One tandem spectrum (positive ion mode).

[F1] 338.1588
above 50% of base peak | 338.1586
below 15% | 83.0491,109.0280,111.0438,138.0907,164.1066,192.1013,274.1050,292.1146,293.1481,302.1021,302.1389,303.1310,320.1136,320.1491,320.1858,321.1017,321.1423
Composition C17H24NO6+; not identified further. RT = 170 s.
Peak assignments: m/z 338.1586 precursor | m/z 320.1491 C17H22NO5+ (H2O lost) | m/z 302.1389 C17H20NO4+ (2 H2O lost) | m/z 192.1013 C11H14NO2+ | m/z 164.1066 C10H14NO+ | m/z 138.0907 C8H12NO+ | m/z 111.0438 C6H7O2+ | m/z 109.0280 C6H5O2+ | m/z 83.0491 C5H7O+
